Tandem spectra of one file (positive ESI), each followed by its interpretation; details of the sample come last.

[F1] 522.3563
BIG PEAKS (> 33 %):
522.3559 [C26H53NO7P+ precursor]	184.0751
MID-SIZE PEAKS (8–33 %):
104.1070 [C5H14NO+]
SMALL PEAKS (≤ 8 %):
125.0005 [C2H6O4P+]	185.0781	504.3448 [C26H51NO6P+]	339.2907 [C21H39O3+]	258.1117	86.0960
Call: Level 3: LPC 18:1 | C26H52NO7P | [M+H]+. tR 466 s.

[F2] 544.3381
BIG PEAKS (> 33 %):
544.3382 [C26H52NNaO7P+ precursor]	485.2640 [C23H43NaO7P+]
MID-SIZE PEAKS (8–33 %):
104.1074 [C5H14NO+]	486.2660	184.0754	146.9832 [C2H5NaO4P+]
SMALL PEAKS (≤ 8 %):
339.2892	541.3273	541.8291	86.0958 [C5H12N+]
Call: Likely formula C26H52NO7P ([M+Na]+, ion C26H52NNaO7P+). Class: Glycerophospholipids. tR 466 s.

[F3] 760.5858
BIG PEAKS (> 33 %):
184.0761	760.5848 [C42H83NO8P+ precursor]
SMALL PEAKS (≤ 8 %):
438.3010 [C21H45NO6P+]	522.3592 [C26H53NO7P+]	104.1071	185.0781	266.2867	125.0032
Call: Lipid: PC 34:1 (C42H82NO8P, [M+H]+). tR 471 s.

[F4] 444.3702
BIG PEAKS (> 33 %):
444.3702 [C25H50NO5+ precursor]
MID-SIZE PEAKS (8–33 %):
85.0284 [C4H5O2+]
SMALL PEAKS (≤ 8 %):
367.2890 [C22H39O4+]	145.0495 [C6H9O4+]	385.3082	265.2545 [C18H33O+]	335.1215	204.1187	442.3037	144.1048
Call: Lipid: CAR 18:0;O (C25H49NO5, [M+H]+). tR 473 s.

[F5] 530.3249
BIG PEAKS (> 33 %):
530.3294 [C27H49NO7P+ precursor]	389.3029
MID-SIZE PEAKS (8–33 %):
390.3121 [C21H45NO3P+]	473.2632	119.0866 [C9H11+]	95.0840	512.3127 [C27H47NO6P+]	528.3306	339.2886 [C21H39O3+]	313.2779 [C19H37O3+]
Call: Lipid: LPE 22:4 (C27H48NO7P, [M+H]+). tR 474 s.

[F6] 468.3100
BIG PEAKS (> 33 %):
327.2907 [C20H39O3+]	468.3106 [C22H47NO7P+ precursor]	466.3290
MID-SIZE PEAKS (8–33 %):
450.3009 [C22H45NO6P+]	328.2949	296.2948 [C19H38NO+]	313.2792 [C19H37O3+]	423.2890 [C21H44O6P+]	155.0114 [C3H8O5P+]
SMALL PEAKS (≤ 8 %):
407.2538 [C20H40O6P+]
Call: lysophosphatidylethanolamine; LPE 17:0; C22H46NO7P; [M+H]+. tR 475 s.

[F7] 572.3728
BIG PEAKS (> 33 %):
184.0751	572.3732 [C30H55NO7P+ precursor]
MID-SIZE PEAKS (8–33 %):
104.1079 [C5H14NO+]	389.3094 [C25H41O3+]
SMALL PEAKS (≤ 8 %):
185.0793	125.0027	258.1160	86.0966	131.0877	166.0650
Call: LPC 22:4, C30H54NO7P, [M+H]+; lysophosphatidylcholine by its class-specific fragments. tR 477 s.

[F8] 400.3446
BIG PEAKS (> 33 %):
400.3440 [C23H46NO4+ precursor]
MID-SIZE PEAKS (8–33 %):
85.0283 [C4H5O2+]
SMALL PEAKS (≤ 8 %):
341.2708 [C20H37O4+]	299.1656	339.2257	144.1034 [C7H14NO2+]	239.2409 [C16H31O+]	342.2707	283.2635 [C18H35O2+]	199.0809
Call: Fragments are those of a acylcarnitine. Mass fits CAR 16:0, C23H45NO4, as [M+H]+. The spectrum gives chain length, not branching or attachment site. tR 479 s.

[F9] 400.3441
BIG PEAKS (> 33 %):
400.3441 [C23H46NO4+ precursor]
MID-SIZE PEAKS (8–33 %):
85.0282 [C4H5O2+]
SMALL PEAKS (≤ 8 %):
341.2731 [C20H37O4+]	239.2379 [C16H31O+]	342.2727	144.1039 [C7H14NO2+]	86.0324	299.1728
Call: Level 3: CAR 16:0 | C23H45NO4 | [M+H]+. tR 481 s.

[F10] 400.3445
BIG PEAKS (> 33 %):
400.3443 [C23H46NO4+ precursor]
MID-SIZE PEAKS (8–33 %):
85.0282 [C4H5O2+]
SMALL PEAKS (≤ 8 %):
341.2709 [C20H37O4+]	144.1049	342.2726	239.2388 [C16H31O+]	86.0328	199.0763
Call: acylcarnitine; CAR 16:0; C23H45NO4; [M+H]+. tR 482 s.

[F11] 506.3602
BIG PEAKS (> 33 %):
506.3608 [C26H53NO6P+ precursor]
MID-SIZE PEAKS (8–33 %):
184.0755	104.1077 [C5H14NO+]	365.3067 [C23H41O3+]	125.0008 [C2H6O4P+]
SMALL PEAKS (≤ 8 %):
86.0963 [C5H12N+]	488.3134	181.0283	366.3097	240.1013
Call: Lipid LPC O-18:2 (C26H52NO6P, [M+H]+); chains and positions are not fixed. tR 483 s.

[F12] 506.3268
BIG PEAKS (> 33 %):
365.3068 [C23H41O3+]	184.0747 [C5H15NO4P+]	104.1073 [C5H14NO+]	488.3157 [C25H47NO6P+]	125.0008 [C2H6O4P+]
MID-SIZE PEAKS (8–33 %):
366.3115	240.1004 [C8H19NO5P+]	181.0282	86.0964 [C5H12N+]	489.3195
Call: Composition C25H49NO7P+; not identified further. Class: Glycerophospholipids. tR 484 s.

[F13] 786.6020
BIG PEAKS (> 33 %):
184.0749
MID-SIZE PEAKS (8–33 %):
786.5981 [C44H85NO8P+ precursor]
SMALL PEAKS (≤ 8 %):
464.3180 [C23H47NO6P+]	185.0767	125.0000 [C2H6O4P+]	782.5678	783.5644	784.5820	603.5338
Call: PC 36:2, C44H84NO8P, [M+H]+; phosphatidylcholine by its class-specific fragments. Only the total of carbons and double bonds is known. tR 485 s.

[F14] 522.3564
BIG PEAKS (> 33 %):
341.3078 [C21H41O3+]	522.3586 [C26H53NO7P+ precursor]
MID-SIZE PEAKS (8–33 %):
184.0753
SMALL PEAKS (≤ 8 %):
342.3110	104.1075 [C5H14NO+]	124.9998 [C2H6O4P+]	341.2316	185.0768	268.2720	354.2964
Call: Composition C26H53NO7P+; not identified further. Class: Glycerophospholipids. tR 487 s.

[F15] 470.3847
BIG PEAKS (> 33 %):
470.3845 [C27H52NO5+ precursor]
MID-SIZE PEAKS (8–33 %):
85.0277 [C4H5O2+]
SMALL PEAKS (≤ 8 %):
341.6790	378.1398	95.0817	144.1012 [C7H14NO2+]	145.0485	467.3258	328.6530	467.7511
Call: Fragments are those of a acylcarnitine. Mass fits CAR 20:1;O, C27H51NO5, as [M+H]+. tR 489 s.

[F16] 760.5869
BIG PEAKS (> 33 %):
184.0752	760.5859 [C42H83NO8P+ precursor]
SMALL PEAKS (≤ 8 %):
185.0768	125.0011 [C2H6O4P+]
Call: phosphatidylcholine; PC 34:1; C42H82NO8P; [M+H]+. Sum composition; the individual chains are not resolved. tR 493 s.

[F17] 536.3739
BIG PEAKS (> 33 %):
536.3726 [C27H55NO7P+ precursor]	184.0751
MID-SIZE PEAKS (8–33 %):
104.1077 [C5H14NO+]
SMALL PEAKS (≤ 8 %):
534.3295	185.0771	105.1121	258.1161	533.2838	125.0015 [C2H6O4P+]	341.3134
Call: LPC 19:1, C27H54NO7P, [M+H]+; lysophosphatidylcholine by its class-specific fragments. tR 494 s.

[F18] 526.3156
BIG PEAKS (> 33 %):
341.3085 [C21H41O3+]	184.0749
MID-SIZE PEAKS (8–33 %):
526.3139 [C24H49NO9P+ precursor]	524.3722	342.3112	421.2747 [C21H42O6P+]	88.0391 [C3H6NO2+]	508.3047 [C24H47NO8P+]	106.0503 [C3H8NO3+]	354.3016 [C21H40NO3+]
Call: Composition C24H49NO9P+; not identified further. Class: Glycerophospholipids. tR 494 s.

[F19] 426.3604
BIG PEAKS (> 33 %):
426.3601 [C25H48NO4+ precursor]
MID-SIZE PEAKS (8–33 %):
85.0276 [C4H5O2+]
SMALL PEAKS (≤ 8 %):
144.1042 [C7H14NO2+]	299.2640	367.2864 [C22H39O4+]	86.0306	265.2545 [C18H33O+]	401.3922	382.1522	110.1110
Call: Lipid: CAR 18:1 (C25H47NO4, [M+H]+). tR 494 s.

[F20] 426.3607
BIG PEAKS (> 33 %):
426.3608 [C25H48NO4+ precursor]
MID-SIZE PEAKS (8–33 %):
85.0283 [C4H5O2+]
SMALL PEAKS (≤ 8 %):
144.1045 [C7H14NO2+]	367.2845 [C22H39O4+]	135.1162 [C10H15+]	368.2907	83.0847 [C6H11+]	129.0797	227.1324	319.8123
Call: acylcarnitine; CAR 18:1; C25H47NO4; [M+H]+. tR 495 s.

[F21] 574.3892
BIG PEAKS (> 33 %):
184.0759	574.3867 [C30H57NO7P+ precursor]
MID-SIZE PEAKS (8–33 %):
104.1067 [C5H14NO+]
SMALL PEAKS (≤ 8 %):
185.0776	571.3528	125.0020 [C2H6O4P+]	391.3232	184.0436	258.1171	436.9276
Call: lysophosphatidylcholine; LPC 22:3; C30H56NO7P; [M+H]+. tR 502 s.

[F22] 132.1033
BIG PEAKS (> 33 %):
132.1033 [C6H14NO2+ precursor]	86.0964 [C5H12N+]
SMALL PEAKS (≤ 8 %):
110.0267	87.0990	75.0204	120.0065	116.0711
Call: Likely formula C6H13NO2 ([M+H]+, ion C6H14NO2+). Class: Carboxylic acids and derivatives. tR 513 s.
Structure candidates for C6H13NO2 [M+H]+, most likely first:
- 2-(propylamino)propanoic acid, CCCNC(C)C(=O)O (0.07)
- Leucine, CC(C)CC(N)C(=O)O (0.07)
- none of these (0.86)

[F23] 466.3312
BIG PEAKS (> 33 %):
466.3318 [C23H49NO6P+ precursor]
MID-SIZE PEAKS (8–33 %):
294.3195 [C20H40N+]
SMALL PEAKS (≤ 8 %):
312.3289 [C20H42NO+]	295.3216	448.3232 [C23H47NO5P+]	392.2964 [C20H43NO4P+]	155.0147	198.0564	423.2863 [C21H44O6P+]	140.0711 [C7H10NO2+]
Call: Likely formula C23H48NO6P ([M+H]+, ion C23H49NO6P+). Class: Glycerophospholipids. tR 520 s.
Structure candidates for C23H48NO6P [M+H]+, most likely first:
- CCCCCCCCC=CCCCCCCCCNCCOP(=O)(O)OCC(O)CO (in silico) (0.09)
- none of these (0.91)

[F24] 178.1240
BIG PEAKS (> 33 %):
178.1243 [C11H16NO+ precursor]	119.0494 [C8H7O+]
MID-SIZE PEAKS (8–33 %):
167.0256	149.0151	159.0172
SMALL PEAKS (≤ 8 %):
84.0451 [C4H6NO+]	91.0554 [C7H7+]	162.0917 [C10H12NO+]
Call: Composition C11H16NO+; not identified further. tR 523 s.
Structure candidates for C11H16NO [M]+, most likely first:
- trimethyl(phenacyl)azanium, C[N+](C)(C)CC(=O)c1ccccc1 (0.16)
- trimethyl-(4-methylbenzoyl)azanium, Cc1ccc(C(=O)[N+](C)(C)C)cc1 (0.10)
- (2-formylphenyl)methyl-trimethylazanium, C[N+](C)(C)Cc1ccccc1C=O (0.09)
- [(E)-2-(4-hydroxyphenyl)ethenyl]-trimethylazanium, C[N+](C)(C)C=Cc1ccc(O)cc1 (0.04)
- none of these (0.61)

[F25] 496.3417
BIG PEAKS (> 33 %):
496.3454 [C24H51NO7P+ precursor]	355.3223 [C22H43O3+]
MID-SIZE PEAKS (8–33 %):
356.3264	493.3569	494.3519	479.3302	478.3324 [C24H49NO6P+]	184.0731 [C5H15NO4P+]	329.2054	311.1911
Call: Composition C24H51NO7P+; not identified further. Class: Glycerophospholipids. tR 531 s.

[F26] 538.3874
BIG PEAKS (> 33 %):
538.3868 [C27H57NO7P+ precursor]	184.0756
MID-SIZE PEAKS (8–33 %):
104.1076 [C5H14NO+]	340.3240 [C21H42NO2+]	535.3621
SMALL PEAKS (≤ 8 %):
355.3259	185.0783	536.4066	394.3438 [C21H49NO3P+]	520.3843 [C27H55NO6P+]
Call: [M+H]+ of LPC 19:0, C27H56NO7P (rule-based lipid annotation). tR 534 s.

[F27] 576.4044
BIG PEAKS (> 33 %):
184.0750	576.4035 [C30H59NO7P+ precursor]
MID-SIZE PEAKS (8–33 %):
393.3445	104.1080 [C5H14NO+]
SMALL PEAKS (≤ 8 %):
394.3399	125.0014 [C2H6O4P+]	185.0808	258.1127	478.3235	352.2582
Call: LPC 22:2, C30H58NO7P, [M+H]+; lysophosphatidylcholine by its class-specific fragments. tR 534 s.

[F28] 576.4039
BIG PEAKS (> 33 %):
576.4048 [C30H59NO7P+ precursor]	184.0751
MID-SIZE PEAKS (8–33 %):
104.1072 [C5H14NO+]
SMALL PEAKS (≤ 8 %):
393.3352 [C25H45O3+]	560.3369	334.2369	352.2535 [C20H34NO4+]	106.0499 [C3H8NO3+]	125.0014 [C2H6O4P+]	185.0747
Call: Lipid: LPC 22:2 (C30H58NO7P, [M+H]+). tR 537 s.

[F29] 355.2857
BIG PEAKS (> 33 %):
263.2392 [C18H31O+]	245.2276 [C18H29+]	337.2751 [C21H37O3+]
MID-SIZE PEAKS (8–33 %):
264.2420	355.2842 [C21H39O4+ precursor]	109.1007 [C8H13+]	246.2302	121.1028 [C9H13+]	338.2784	161.1368
Call: Likely formula C21H38O4 ([M+H]+, ion C21H39O4+). tR 541 s.

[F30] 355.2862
BIG PEAKS (> 33 %):
263.2380 [C18H31O+]	245.2270 [C18H29+]	355.2865 [C21H39O4+ precursor]	95.0860 [C7H11+]	337.2772	123.1167 [C9H15+]
MID-SIZE PEAKS (8–33 %):
121.1020 [C9H13+]	137.1341 [C10H17+]	109.1001 [C8H13+]	147.1186 [C11H15+]
Call: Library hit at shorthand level: MG 18:2 | C21H38O4 | [M+H]+. tR 543 s.

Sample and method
Organism: Mus musculus
Instrument: maXis
Study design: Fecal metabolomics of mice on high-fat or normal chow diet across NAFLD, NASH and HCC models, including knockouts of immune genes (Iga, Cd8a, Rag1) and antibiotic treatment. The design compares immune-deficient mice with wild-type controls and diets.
This injection: extract: ethanol-water (9:1); antibiotics: none; health: obese, CD8KO; method: reverse phase C18, ESI positive, maXis Impact HD; time: 6 months; genotype: Cd8a knockout; strain: C57Bl/6; material: feces; treatment: high-fat diet
Title: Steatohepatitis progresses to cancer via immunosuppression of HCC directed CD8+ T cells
